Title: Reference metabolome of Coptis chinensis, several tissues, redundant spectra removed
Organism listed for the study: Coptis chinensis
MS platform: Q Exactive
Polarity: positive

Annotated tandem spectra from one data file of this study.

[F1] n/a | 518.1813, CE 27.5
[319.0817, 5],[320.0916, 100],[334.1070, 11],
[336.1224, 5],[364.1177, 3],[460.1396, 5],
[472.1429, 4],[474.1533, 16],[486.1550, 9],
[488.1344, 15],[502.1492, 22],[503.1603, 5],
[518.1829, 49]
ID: The ion is C29H28NO8+. Confidence 0.96.
Assigned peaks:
  518.1829 C29H28NO8+ precursor
  502.1492 C28H24NO8+
  488.1344 C27H22NO8+
  486.1550 C28H24NO7+
  474.1533 C27H24NO7+
  460.1396 C26H22NO7+
  336.1224 C20H18NO4+
  334.1070 C20H16NO4+
  320.0916 C19H14NO4+
  319.0817 C16H15O7+

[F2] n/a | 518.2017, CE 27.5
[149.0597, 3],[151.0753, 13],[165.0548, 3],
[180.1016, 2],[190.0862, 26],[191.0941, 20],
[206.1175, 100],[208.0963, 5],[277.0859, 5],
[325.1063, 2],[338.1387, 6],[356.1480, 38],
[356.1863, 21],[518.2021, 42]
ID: Ion formula probably C26H32NO10+. Confidence 0.51.
Assigned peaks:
  518.2021 C26H32NO10+ precursor
  356.1863 C21H26NO4+
  356.1480 C20H22NO5+
  338.1387 C20H20NO4+
  277.0859 C18H13O3+
  208.0963 C11H14NO3+
  206.1175 C12H16NO2+
  191.0941 C11H13NO2+•
  190.0862 C11H12NO2+
  151.0753 C9H11O2+

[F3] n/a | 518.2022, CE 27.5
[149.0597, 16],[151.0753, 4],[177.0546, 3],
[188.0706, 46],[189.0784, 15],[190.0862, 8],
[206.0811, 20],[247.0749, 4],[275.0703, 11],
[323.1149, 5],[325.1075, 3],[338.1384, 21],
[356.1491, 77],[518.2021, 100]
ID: The ion is C26H32NO10+. Likely class: Organooxygen compounds. Confidence 1.00.
Assigned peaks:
  518.2021 C26H32NO10+ precursor
  356.1491 C20H22NO5+
  338.1384 C20H20NO4+
  275.0703 C18H11O3+
  247.0749 C17H11O2+
  206.0811 C11H12NO3+
  190.0862 C11H12NO2+
  189.0784 C11H11NO2+•
  188.0706 C11H10NO2+
  177.0546 C10H9O3+
  151.0753 C9H11O2+
  149.0597 C9H9O2+

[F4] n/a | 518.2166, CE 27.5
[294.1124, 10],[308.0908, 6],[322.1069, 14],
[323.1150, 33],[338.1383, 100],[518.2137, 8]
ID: The ion is C30H32NO7+. Confidence 0.92.
Assigned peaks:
  518.2137 C30H32NO7+ precursor
  338.1383 C20H20NO4+
  323.1150 C19H17NO4+•
  322.1069 C19H16NO4+
  308.0908 C18H14NO4+
  294.1124 C18H16NO3+

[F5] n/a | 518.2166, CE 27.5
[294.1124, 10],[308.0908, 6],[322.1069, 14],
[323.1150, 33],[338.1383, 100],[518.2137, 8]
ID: The ion is C30H32NO7+. Likely class: Isoquinolines and derivatives. Confidence 0.92.
Assigned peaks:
  518.2137 C30H32NO7+ precursor
  338.1383 C20H20NO4+
  323.1150 C19H17NO4+•
  322.1069 C19H16NO4+
  308.0908 C18H14NO4+
  294.1124 C18H16NO3+

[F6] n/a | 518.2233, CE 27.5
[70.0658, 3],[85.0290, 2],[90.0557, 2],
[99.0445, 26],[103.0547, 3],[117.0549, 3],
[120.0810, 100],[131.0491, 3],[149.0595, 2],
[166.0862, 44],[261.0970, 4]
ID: Level 4: C23H36NO12+.
Assigned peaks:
  166.0862 C9H12NO2+
  99.0445 C5H7O2+

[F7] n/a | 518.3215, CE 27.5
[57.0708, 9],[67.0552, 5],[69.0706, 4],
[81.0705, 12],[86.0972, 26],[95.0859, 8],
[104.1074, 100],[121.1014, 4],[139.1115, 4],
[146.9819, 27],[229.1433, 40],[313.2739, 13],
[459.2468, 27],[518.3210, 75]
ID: Tentative: LPC 16:0 (C24H50NO7P, [M+Na]+).
Assigned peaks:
  518.3210 C24H50NNaO7P+ precursor
  459.2468 C21H41NaO7P+
  313.2739 C19H37O3+
  146.9819 C2H5NaO4P+
  121.1014 C9H13+
  104.1074 C5H14NO+
  95.0859 C7H11+
  86.0972 C5H12N+
  81.0705 C6H9+
  69.0706 C5H9+
  67.0552 C5H7+
  57.0708 C4H9+

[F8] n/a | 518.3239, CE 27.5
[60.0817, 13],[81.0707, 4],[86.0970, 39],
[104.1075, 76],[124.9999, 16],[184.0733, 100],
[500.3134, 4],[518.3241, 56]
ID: [M+H]+ of LPC 18:3, C26H48NO7P (rule-based lipid annotation).
Assigned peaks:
  518.3241 C26H49NO7P+ precursor
  500.3134 C26H47NO6P+
  184.0733 C5H15NO4P+
  124.9999 C2H6O4P+
  104.1075 C5H14NO+
  86.0970 C5H12N+
  81.0707 C6H9+
  60.0817 C3H10N+
